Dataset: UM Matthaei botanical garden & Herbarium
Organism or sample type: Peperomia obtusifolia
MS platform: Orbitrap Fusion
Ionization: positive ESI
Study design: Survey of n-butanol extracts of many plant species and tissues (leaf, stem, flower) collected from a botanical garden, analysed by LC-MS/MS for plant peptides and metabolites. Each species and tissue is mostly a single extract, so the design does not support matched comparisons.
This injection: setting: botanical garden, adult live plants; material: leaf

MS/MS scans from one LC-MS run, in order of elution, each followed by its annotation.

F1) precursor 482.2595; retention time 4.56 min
69.0340	2;
71.0498	3;
81.0704	3;
85.0289	4;
87.0445	5 = C4H7O2+;
93.0702	3;
97.0288	8 = C5H5O2+;
115.0392	21 = C5H7O3+;
133.0495	23 = C5H9O4+;
135.1168	10 = C10H15+;
145.0495	3;
153.1273	100 = C10H17O+;
169.1216	2
Call: C21H40NO11+; most likely C21H36O11 as [M+NH4]+. No structure assigned.
Structure candidates for C21H36O11 [M+NH4]+, most likely first: C=CC1(C)CCC(C(C)(C)OC2OC(COC3OCC(O)(CO)C3O)C(O)C(O)C2O)O1: 0.13; CC1(C)C2CCC(O)(COC3OC(COC4OCC(O)(CO)C4O)C(O)C(O)C3O)C1C2: 0.04; CC1(C)OC2(C)CCC1CC2OC1OC(COC2OCC(O)(CO)C2O)C(O)C(O)C1O: 0.04; Linalool oxide D 3-[apiosyl-(1->6)-glucoside], C=CC1(C)CCC(OC2OC(COC3OCC(O)(CO)C3O)C(O)C(O)C2O)C(C)(C)O1: 0.04; not listed: 0.75

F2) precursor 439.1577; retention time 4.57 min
79.8949	1;
185.0421	2 = C6H10NaO5+;
191.1040	6 = C10H16NaO2+;
203.0522	2 = C6H12NaO6+;
227.0524	3 = C8H12NaO6+;
233.1144	2 = C12H18NaO3+;
243.0478	2 = C8H12NaO7+ loss of C11H16O3;
245.0631	6 = C8H14NaO7+ loss of C11H14O3;
271.0424	6 = C9H12NaO8+ loss of C10H16O2;
287.0368	9 = C9H12NaO9+ loss of C10H16O;
289.0526	26 = C9H14NaO9+ loss of C10H14O;
302.3568	1;
349.9860	1;
353.1570	12 = C16H26NaO7+ loss of C3H2O3;
377.1571	2 = C18H26NaO7+ loss of CH2O3;
395.1674	34 = C18H28NaO8+ loss of CO2;
439.1572	100 = C19H28NaO10+ precursor
Call: C19H28NaO10+; most likely C19H28O10 as [M+Na]+. No structure assigned.

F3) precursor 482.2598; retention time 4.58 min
69.0341	3;
71.0497	3;
81.0704	3;
85.0288	4;
87.0445	6 = C4H7O2+;
93.0703	4;
97.0288	7 = C5H5O2+;
115.0392	20 = C5H7O3+;
127.0390	2;
133.0495	22 = C5H9O4+;
135.1166	9 = C10H15+;
145.0490	3;
153.1273	100 = C10H17O+;
295.1024	2
Call: C21H40NO11+; most likely C21H36O11 as [M+NH4]+. No structure assigned.
Structure candidates for C21H36O11 [M+NH4]+, most likely first: C=CC1(C)CCC(C(C)(C)OC2OC(COC3OCC(O)(CO)C3O)C(O)C(O)C2O)O1: 0.13; CC1(C)C2CCC(O)(COC3OC(COC4OCC(O)(CO)C4O)C(O)C(O)C3O)C1C2: 0.04; CC1(C)OC2(C)CCC1CC2OC1OC(COC2OCC(O)(CO)C2O)C(O)C(O)C1O: 0.04; Linalool oxide D 3-[apiosyl-(1->6)-glucoside], C=CC1(C)CCC(OC2OC(COC3OCC(O)(CO)C3O)C(O)C(O)C2O)C(C)(C)O1: 0.04; not listed: 0.75

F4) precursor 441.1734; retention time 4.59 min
193.1200	7 = C10H18NaO2+;
203.0526	2;
227.0528	2;
243.0472	11 = C8H12NaO7+ loss of C11H18O3;
245.0630	10 = C8H14NaO7+ loss of C11H16O3;
271.0424	5 = C9H12NaO8+ loss of C10H18O2;
287.0371	58 = C9H12NaO9+ loss of C10H18O;
289.0527	90 = C9H14NaO9+ loss of C10H16O;
355.1720	3;
397.1828	23 = C18H30NaO8+ loss of CO2;
441.1721	100 = C19H30NaO10+ precursor
Call: C19H30NaO10+; most likely C19H30O10 as [M+Na]+. No structure assigned.

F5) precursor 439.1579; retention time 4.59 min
91.0445	1;
185.0419	1 = C6H10NaO5+;
191.1042	4 = C10H16NaO2+;
203.0520	2 = C6H12NaO6+;
227.0526	1 = C8H12NaO6+;
245.0622	3 = C8H14NaO7+ loss of C11H14O3;
271.0425	4 = C9H12NaO8+ loss of C10H16O2;
277.1412	1 = C14H22NaO4+ loss of C5H6O6;
287.0370	2 = C9H12NaO9+ loss of C10H16O;
289.0528	15 = C9H14NaO9+ loss of C10H14O;
335.1472	1;
353.1570	5 = C16H26NaO7+ loss of C3H2O3;
377.1574	2 = C18H26NaO7+ loss of CH2O3;
395.1673	21 = C18H28NaO8+ loss of CO2;
430.3689	1;
439.1574	100 = C19H28NaO10+ precursor
Call: C19H28NaO10+; most likely C19H28O10 as [M+Na]+. No structure assigned.

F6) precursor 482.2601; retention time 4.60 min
71.0498	4 = C4H7O+;
81.0705	3;
85.0289	5 = C4H5O2+;
87.0445	4 = C4H7O2+;
97.0287	10 = C5H5O2+;
115.0392	21 = C5H7O3+;
133.0493	20 = C5H9O4+;
135.1167	10 = C10H15+;
145.0494	3;
153.1273	100 = C10H17O+;
165.0907	2;
166.0368	2;
175.1029	2;
201.1113	3;
311.2936	2
Call: C21H40NO11+; most likely C21H36O11 as [M+NH4]+. No structure assigned.
Structure candidates for C21H36O11 [M+NH4]+, most likely first: C=CC1(C)CCC(C(C)(C)OC2OC(COC3OCC(O)(CO)C3O)C(O)C(O)C2O)O1: 0.13; CC1(C)C2CCC(O)(COC3OC(COC4OCC(O)(CO)C4O)C(O)C(O)C3O)C1C2: 0.04; CC1(C)OC2(C)CCC1CC2OC1OC(COC2OCC(O)(CO)C2O)C(O)C(O)C1O: 0.04; Linalool oxide D 3-[apiosyl-(1->6)-glucoside], C=CC1(C)CCC(OC2OC(COC3OCC(O)(CO)C3O)C(O)C(O)C2O)C(C)(C)O1: 0.04; not listed: 0.75

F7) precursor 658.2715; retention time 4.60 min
107.0495	4 = C7H7O+;
124.0525	2;
167.0702	85 = C9H11O3+;
187.0757	3;
205.0864	9 = C12H13O3+;
207.0652	10 = C11H11O4+;
215.0706	5 = C13H11O3+;
217.0858	100 = C13H13O3+;
219.1008	5 = C13H15O3+;
247.0964	13 = C14H15O4+;
281.1001	3;
291.1024	4;
307.1184	6 = C16H19O6+;
319.0965	3;
323.1286	4 = C20H19O4+;
330.1106	14 = C18H18O6+•;
331.1184	13 = C18H19O6+;
339.1242	4;
351.1246	14 = C24H17NO2+•;
371.1511	3;
383.1488	39;
401.1594	20 = C22H25O7+
Call: C30H44NO15+; most likely C30H40O15 as [M+NH4]+. No structure assigned. Class: Lignan glycosides.

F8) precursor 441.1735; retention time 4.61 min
193.1197	4 = C10H18NaO2+;
203.0522	2;
227.0521	2;
243.0480	2;
245.0629	7 = C8H14NaO7+ loss of C11H16O3;
271.0421	4 = C9H12NaO8+ loss of C10H18O2;
287.0370	9 = C9H12NaO9+ loss of C10H18O;
289.0528	55 = C9H14NaO9+ loss of C10H16O;
355.1732	3 = C16H28NaO7+ loss of C3H2O3;
379.1700	2;
397.1829	23 = C18H30NaO8+ loss of CO2;
423.1619	5 = C19H28NaO9+ loss of H2O;
441.1723	100 = C19H30NaO10+ precursor
Call: C19H30NaO10+; most likely C19H30O10 as [M+Na]+. No structure assigned.
Structure candidates for C19H30O10 [M+Na]+, most likely first: CC(C)C1=CC(OC2OC(COC(=O)CC(=O)O)C(O)C(O)C2O)C(C)(O)CC1: 0.17; C=CC(C)(O)CCC=C(C)COC1OC(COC(=O)CC(=O)O)C(O)C(O)C1O (in silico): 0.05; not listed: 0.78

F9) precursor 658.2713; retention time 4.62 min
62.0368	3;
65.9646	4;
75.9081	4;
167.0702	86 = C9H11O3+;
187.0750	6 = C12H11O2+;
205.0857	8 = C12H13O3+;
207.0655	17 = C11H11O4+;
215.0699	4;
217.0857	100 = C13H13O3+;
219.1017	5 = C13H15O3+;
247.0960	11 = C14H15O4+;
281.1025	3;
290.1027	7 = C15H16NO5+;
307.1172	9 = C16H19O6+;
330.1087	10 = C18H18O6+•;
331.1176	9 = C18H19O6+;
339.1215	8 = C20H19O5+;
351.1228	14 = C21H19O5+;
353.2126	4;
383.1491	33;
401.1593	23 = C22H25O7+;
634.8583	4
Call: C30H44NO15+; most likely C30H40O15 as [M+NH4]+. No structure assigned. Class: Lignan glycosides.

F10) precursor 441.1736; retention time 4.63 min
137.0962	3;
165.0916	4 = C10H13O2+;
184.9408	2;
193.0494	3 = C10H9O4+;
203.0530	7 = C6H12NaO6+;
232.9299	2;
245.0630	9 = C8H14NaO7+ loss of C11H16O3;
271.0424	5 = C9H12NaO8+ loss of C10H18O2;
279.1211	4 = C13H20NaO5+ loss of C6H10O5;
287.0370	5 = C9H12NaO9+ loss of C10H18O;
289.0527	69 = C9H14NaO9+ loss of C10H16O;
355.1715	3 = C16H28NaO7+ loss of C3H2O3;
365.4295	2;
397.1835	13 = C18H30NaO8+ loss of CO2;
441.1736	100 = C19H30NaO10+ precursor
Call: C19H30NaO10+; most likely C19H30O10 as [M+Na]+. No structure assigned.
Structure candidates for C19H30O10 [M+Na]+, most likely first: CC(C)C1=CC(OC2OC(COC(=O)CC(=O)O)C(O)C(O)C2O)C(C)(O)CC1: 0.13; C=CC(C)(CCC=C(C)CO)OC1OC(COC(=O)CC(=O)O)C(O)C(O)C1O (in silico): 0.03; not listed: 0.84

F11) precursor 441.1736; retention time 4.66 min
193.0499	1;
193.1196	5 = C10H18NaO2+;
203.0526	1;
227.0528	2;
245.0632	9 = C8H14NaO7+ loss of C11H16O3;
271.0421	5 = C9H12NaO8+ loss of C10H18O2;
279.1560	2;
289.0527	59 = C9H14NaO9+ loss of C10H16O;
355.1716	4 = C16H28NaO7+ loss of C3H2O3;
379.1704	3;
397.1828	17 = C18H30NaO8+ loss of CO2;
423.1620	10 = C19H28NaO9+ loss of H2O;
441.1722	100 = C19H30NaO10+ precursor
Call: C19H30NaO10+; most likely C19H30O10 as [M+Na]+. No structure assigned.
Structure candidates for C19H30O10 [M+Na]+, most likely first: CC(C)C1=CC(OC2OC(COC(=O)CC(=O)O)C(O)C(O)C2O)C(C)(O)CC1: 0.17; C=CC(C)(O)CCC=C(C)COC1OC(COC(=O)CC(=O)O)C(O)C(O)C1O (in silico): 0.05; not listed: 0.78

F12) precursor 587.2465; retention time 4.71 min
269.0782	100 = C14H14NaO4+;
287.0887	93 = C14H16NaO5+;
389.1720	5 = C23H26NaO4+ loss of C6H14O7;
407.1825	35 = C23H28NaO5+ loss of C6H12O6;
419.1313	3;
425.1930	3;
431.1323	5;
449.1416	9 = C20H26NaO10+ loss of C9H14O;
569.2352	12 = C29H38NaO10+ loss of H2O;
587.2455	57 = C29H40NaO11+ precursor
Call: C29H40NaO11+; most likely C29H40O11 as [M+Na]+. No structure assigned.

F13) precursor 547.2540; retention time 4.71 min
193.0491	2;
211.0758	3;
229.0858	100 = C14H13O3+;
243.1021	3;
245.0818	3;
247.0962	13 = C14H15O4+;
269.1166	3;
287.1271	5 = C17H19O4+;
349.1794	52 = C23H25O3+ loss of C6H14O7;
367.1901	24 = C23H27O4+ loss of C6H12O6;
529.2432	4 = C29H37O9+ loss of H2O
Call: Composition C29H39O10+; not identified further.

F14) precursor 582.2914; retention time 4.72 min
190.0053	2;
229.0857	100 = C14H13O3+;
246.1993	2;
247.0962	30 = C14H15O4+;
273.1109	3;
291.1242	3;
349.1793	68;
349.2226	3;
367.1904	65;
367.2370	4;
385.2033	13 = C26H27NO2+•;
582.2907	4 = C29H44NO11+ precursor
Call: C29H44NO11+; most likely C29H40O11 as [M+NH4]+. No structure assigned.

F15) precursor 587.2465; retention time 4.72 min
269.0782	100 = C14H14NaO4+;
287.0887	100 = C14H16NaO5+;
389.1723	6 = C23H26NaO4+ loss of C6H14O7;
407.1825	37 = C23H28NaO5+ loss of C6H12O6;
419.1308	2;
425.1917	3;
431.1321	6;
449.1420	9;
569.2352	12 = C29H38NaO10+ loss of H2O;
587.2455	61 = C29H40NaO11+ precursor
Call: C29H40NaO11+; most likely C29H40O11 as [M+Na]+. No structure assigned.

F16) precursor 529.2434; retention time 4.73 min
211.0753	3;
229.0858	100 = C14H13O3+;
231.1013	4;
243.1010	2;
247.0962	6 = C14H15O4+;
255.1015	3;
269.1166	8 = C17H17O3+;
287.1273	3;
307.1330	2;
349.1794	56 = C23H25O3+ loss of C6H12O6;
367.1901	19 = C23H27O4+ loss of C6H10O5;
391.1378	2;
391.1908	2;
511.2329	6 = C29H35O8+ loss of H2O;
529.2446	14 = C29H37O9+ precursor
Call: Composition C29H37O9+; not identified further.

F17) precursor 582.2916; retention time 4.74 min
97.0135	3;
98.1065	3;
191.8571	3;
223.9139	3;
229.0857	100 = C14H13O3+;
247.0957	28 = C14H15O4+;
301.7452	3;
306.7331	3;
349.1791	54;
367.1897	67;
385.2006	11 = C23H29O5+ loss of C6H15NO6
Call: C29H44NO11+; most likely C29H40O11 as [M+NH4]+. No structure assigned.

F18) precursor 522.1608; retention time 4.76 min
85.0289	6 = C4H5O2+;
109.0290	2;
121.0650	16 = C8H9O+;
127.0389	4 = C6H7O3+;
137.0232	12 = C7H5O3+;
138.0913	27 = C8H12NO+;
159.0286	2;
274.1071	100 = C15H16NO4+
Call: Composition C24H28NO12+; not identified further.

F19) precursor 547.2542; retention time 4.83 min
121.1011	2;
133.1010	2;
211.0761	2;
229.0858	100 = C14H13O3+;
243.1015	3;
247.0961	13 = C14H15O4+;
269.1168	5 = C17H17O3+;
273.1110	2;
287.1275	5 = C17H19O4+;
307.1329	3;
349.1794	64 = C23H25O3+ loss of C6H14O7;
367.1902	23 = C23H27O4+ loss of C6H12O6;
529.2453	2
Call: Composition C29H39O10+; not identified further.

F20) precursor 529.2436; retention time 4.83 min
211.0754	4 = C14H11O2+;
229.0858	100 = C14H13O3+;
231.1013	3;
243.1016	3;
247.0960	7 = C14H15O4+;
269.1167	6 = C17H17O3+;
287.1275	2;
307.1328	3;
349.1795	58 = C23H25O3+ loss of C6H12O6;
367.1902	16 = C23H27O4+ loss of C6H10O5;
391.1392	2;
511.2323	5 = C29H35O8+ loss of H2O;
529.2464	6 = C29H37O9+ precursor
Call: Composition C29H37O9+; not identified further.

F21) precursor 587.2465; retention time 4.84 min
269.0781	70 = C14H14NaO4+;
287.0887	78 = C14H16NaO5+;
389.1712	11 = C23H26NaO4+ loss of C6H14O7;
407.1826	43 = C23H28NaO5+ loss of C6H12O6;
419.1305	2;
425.1927	12 = C23H30NaO6+ loss of C6H10O5;
431.1306	4 = C20H24NaO9+ loss of C9H16O2;
449.1425	5;
569.2349	14 = C29H38NaO10+ loss of H2O;
587.2457	100 = C29H40NaO11+ precursor
Call: C29H40NaO11+; most likely C29H40O11 as [M+Na]+. No structure assigned.

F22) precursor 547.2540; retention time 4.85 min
121.1013	3;
133.1012	2;
203.1068	3;
211.0749	2;
229.0858	100 = C14H13O3+;
231.1018	2;
243.1016	3;
247.0962	16 = C14H15O4+;
269.1166	5 = C17H17O3+;
273.1122	3;
287.1272	6 = C17H19O4+;
307.1330	2;
349.1795	68 = C23H25O3+ loss of C6H14O7;
367.1898	26 = C23H27O4+ loss of C6H12O6;
529.2444	3
Call: Composition C29H39O10+; not identified further.

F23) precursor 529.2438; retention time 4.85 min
211.0750	4 = C14H11O2+;
229.0858	100 = C14H13O3+;
231.1017	2;
243.1014	3;
247.0966	6 = C14H15O4+;
269.1168	6 = C17H17O3+;
349.1795	54 = C23H25O3+ loss of C6H12O6;
367.1899	16 = C23H27O4+ loss of C6H10O5;
511.2341	4;
529.2466	7 = C29H37O9+ precursor
Call: Composition C29H37O9+; not identified further.

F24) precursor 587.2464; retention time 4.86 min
178.8621	2;
269.0504	4 = C8H13O10+;
269.0783	54 = C14H14NaO4+;
287.0576	5;
287.0888	64 = C14H16NaO5+;
290.9672	2;
377.8302	3;
389.1713	8 = C23H26NaO4+ loss of C6H14O7;
407.1823	33 = C23H28NaO5+ loss of C6H12O6;
407.4879	2;
425.1927	7 = C23H30NaO6+ loss of C6H10O5;
431.1269	3;
449.1417	3 = C20H26NaO10+ loss of C9H14O;
569.2382	11 = C29H38NaO10+ loss of H2O;
587.2450	100 = C29H40NaO11+ precursor
Call: C29H40NaO11+; most likely C29H40O11 as [M+Na]+. No structure assigned.

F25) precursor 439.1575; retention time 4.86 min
191.1046	1;
203.0533	1;
259.1672	2 = C15H24NaO2+ loss of C4H4O8;
289.0518	3 = C9H14NaO9+ loss of C10H14O;
353.1559	6 = C16H26NaO7+ loss of C3H2O3;
366.3461	1;
395.1672	34 = C18H28NaO8+ loss of CO2;
439.1574	100 = C19H28NaO10+ precursor
Call: C19H28NaO10+; most likely C19H28O10 as [M+Na]+. No structure assigned.
